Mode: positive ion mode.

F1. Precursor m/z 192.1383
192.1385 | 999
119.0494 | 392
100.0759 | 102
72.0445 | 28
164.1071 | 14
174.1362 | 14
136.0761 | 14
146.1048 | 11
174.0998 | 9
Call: DEET, CCN(CC)C(=O)c1cccc(C)c1 or a close isomer (C12H17NO, [M+H]+). Likely class: Benzene and substituted derivatives. Estimated probability 0.92. Eluted at 962 s.
Chance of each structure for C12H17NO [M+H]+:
- DEET, CCN(CC)C(=O)c1cccc(C)c1, p=0.46
- other, p=0.54
Fragment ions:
- 192.1385 C12H18NO+ precursor
- 119.0494 C8H7O+ (loss of C4H11N)
- 100.0759 C5H10NO+ (loss of C7H8)
- 72.0445 C3H6NO+ (loss of C9H12)

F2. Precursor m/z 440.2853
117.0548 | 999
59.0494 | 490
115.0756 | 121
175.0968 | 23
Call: C20H42NO9+; most likely C20H38O9 as [M+NH4]+. No structure assigned. Estimated probability 0.85. Eluted at 963 s.
Fragment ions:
- 117.0548 C5H9O3+
- 115.0756 C6H11O2+
- 59.0494 C3H7O+

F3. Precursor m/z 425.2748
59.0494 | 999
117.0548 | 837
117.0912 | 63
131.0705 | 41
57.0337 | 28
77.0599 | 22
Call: C20H41O9+; most likely C20H40O9 as [M+H]+. No structure assigned. Estimated probability 0.76. Eluted at 975 s.
Chance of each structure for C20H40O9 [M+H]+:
- CC(O)COC(C)COC(C)COC(C)COC(C)COC(C)COCC(=O)O (in silico), p=0.08
- CC(CO)OCC(C)OCC(C)OCC(C)OCC(C)OCC(C)OCC(=O)O (in silico), p=0.07
- CC(O)COC(C)COC(C)COC(C)COC(C)COC(C)COC(=O)CO (in silico), p=0.03
- COC(C)COC(C)COC(C)COC(=O)OCC(C)OCC(C)OCC(C)O, p=0.03
- other, p=0.79
Fragment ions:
- 131.0705 C6H11O3+
- 117.0912 C6H13O2+
- 117.0548 C5H9O3+
- 59.0494 C3H7O+

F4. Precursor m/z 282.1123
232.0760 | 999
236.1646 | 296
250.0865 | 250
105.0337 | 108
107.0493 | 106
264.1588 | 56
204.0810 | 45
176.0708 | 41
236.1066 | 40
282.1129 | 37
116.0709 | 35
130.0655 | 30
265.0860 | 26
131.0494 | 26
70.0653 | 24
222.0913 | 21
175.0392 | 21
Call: The ion is C17H16NO3+. Estimated probability 0.96. Eluted at 980 s.
Fragment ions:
- 282.1129 C17H16NO3+ precursor
- 250.0865 C16H12NO2+ (loss of CH4O)
- 236.1066 C16H14NO+ (loss of CH2O2)
- 232.0760 C16H10NO+ (loss of CH6O2)
- 204.0810 C15H10N+ (loss of C2H6O3)
- 176.0708 C10H10NO2+ (loss of C7H6O)
- 107.0493 C7H7O+ (loss of C10H9NO2)
- 105.0337 C7H5O+ (loss of C10H11NO2)

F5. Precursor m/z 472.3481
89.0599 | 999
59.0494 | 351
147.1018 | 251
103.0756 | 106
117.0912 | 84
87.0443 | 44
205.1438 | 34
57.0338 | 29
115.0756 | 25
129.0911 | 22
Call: C22H50NO9+; most likely C22H46O9 as [M+NH4]+. No structure assigned. Estimated probability 0.97. Eluted at 982 s.
Fragment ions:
- 147.1018 C7H15O3+
- 117.0912 C6H13O2+
- 103.0756 C5H11O2+
- 89.0599 C4H9O2+
- 87.0443 C4H7O2+
- 59.0494 C3H7O+

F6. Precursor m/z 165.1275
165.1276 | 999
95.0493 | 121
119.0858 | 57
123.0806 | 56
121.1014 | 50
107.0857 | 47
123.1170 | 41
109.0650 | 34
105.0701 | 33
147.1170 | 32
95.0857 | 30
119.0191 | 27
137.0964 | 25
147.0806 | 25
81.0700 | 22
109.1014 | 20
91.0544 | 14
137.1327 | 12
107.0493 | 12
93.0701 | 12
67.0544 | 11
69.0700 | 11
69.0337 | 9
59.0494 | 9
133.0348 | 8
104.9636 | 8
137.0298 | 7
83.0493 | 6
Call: The ion is C11H17O+. Estimated probability 1.00. Eluted at 985 s.
Fragment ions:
- 165.1276 C11H17O+ precursor
- 147.1170 C11H15+ (loss of H2O)
- 137.1327 C10H17+ (loss of CO)
- 137.0964 C9H13O+ (loss of C2H4)
- 123.1170 C9H15+ (loss of C2H2O)
- 123.0806 C8H11O+ (loss of C3H6)
- 121.1014 C9H13+ (loss of C2H4O)
- 119.0858 C9H11+ (loss of C2H6O)
- 109.1014 C8H13+ (loss of C3H4O)
- 109.0650 C7H9O+ (loss of C4H8)
- 107.0857 C8H11+ (loss of C3H6O)
- 107.0493 C7H7O+ (loss of C4H10)
- 105.0701 C8H9+ (loss of C3H8O)
- 95.0857 C7H11+ (loss of C4H6O)
- 95.0493 C6H7O+ (loss of C5H10)
- 93.0701 C7H9+ (loss of C4H8O)
- 91.0544 C7H7+ (loss of C4H10O)
- 83.0493 C5H7O+ (loss of C6H10)
- 81.0700 C6H9+ (loss of C5H8O)
- 69.0700 C5H9+ (loss of C6H8O)
- 69.0337 C4H5O+ (loss of C7H12)
- 67.0544 C5H7+ (loss of C6H10O)
- 59.0494 C3H7O+ (loss of C8H10)

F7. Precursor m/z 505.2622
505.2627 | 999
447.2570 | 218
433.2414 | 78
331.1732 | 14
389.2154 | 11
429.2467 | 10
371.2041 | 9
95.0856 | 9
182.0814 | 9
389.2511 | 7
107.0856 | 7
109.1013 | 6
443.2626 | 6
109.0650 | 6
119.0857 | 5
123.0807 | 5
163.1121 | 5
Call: C22H42NaO11+; most likely C22H42O11 as [M+Na]+. No structure assigned. Likely class: Carboxylic acids and derivatives. Estimated probability 0.97. Eluted at 988 s.
Chance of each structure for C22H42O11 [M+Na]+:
- C=CCOCCOCCOCCOCCOCCOCCOCCOCCOCCC(=O)O, p=0.42
- CCCCCC(=O)OCCOCCOCCOCCOCCOCCOCCOCC(=O)O, p=0.17
- O=C(O)CCOCCOCCOCCOCCOCCOCCOCCOC1CCCCO1, p=0.08
- other, p=0.33
Fragment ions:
- 505.2627 C22H42NaO11+ precursor
- 447.2570 C20H40NaO9+ (loss of C2H2O2)
- 433.2414 C19H38NaO9+ (loss of C3H4O2)
- 429.2467 C20H38NaO8+ (loss of C2H4O3)
- 389.2154 C17H34NaO8+ (loss of C5H8O3)
- 371.2041 C17H32NaO7+ (loss of C5H10O4)
- 331.1732 C14H28NaO7+ (loss of C8H14O4)

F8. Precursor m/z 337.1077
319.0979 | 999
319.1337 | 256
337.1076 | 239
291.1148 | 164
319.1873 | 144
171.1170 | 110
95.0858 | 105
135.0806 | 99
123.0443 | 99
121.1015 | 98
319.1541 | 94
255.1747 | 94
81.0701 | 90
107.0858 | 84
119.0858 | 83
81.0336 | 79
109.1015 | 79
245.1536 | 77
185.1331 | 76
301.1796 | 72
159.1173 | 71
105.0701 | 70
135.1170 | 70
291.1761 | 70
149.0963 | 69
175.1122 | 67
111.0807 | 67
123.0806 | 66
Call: Formula only (level 4): ion C20H17O5+; adduct uncertain. Eluted at 990 s.
Fragment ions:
- 337.1076 C20H17O5+ precursor
- 319.0979 C20H15O4+ (loss of H2O)
- 135.0806 C9H11O+
- 123.0806 C8H11O+
- 123.0443 C7H7O2+
- 119.0858 C9H11+
- 107.0858 C8H11+
- 105.0701 C8H9+
- 81.0701 C6H9+
- 81.0336 C5H5O+

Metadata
Instrument: Q Exactive HF
Sample metadata: extract: solid-phase extraction (HLB disk), acetonitrile/water 10:90; material: river surface water; method: LC-HRMS Q Exactive HF, positive mode; setting: river, Luxembourg monitoring
Project: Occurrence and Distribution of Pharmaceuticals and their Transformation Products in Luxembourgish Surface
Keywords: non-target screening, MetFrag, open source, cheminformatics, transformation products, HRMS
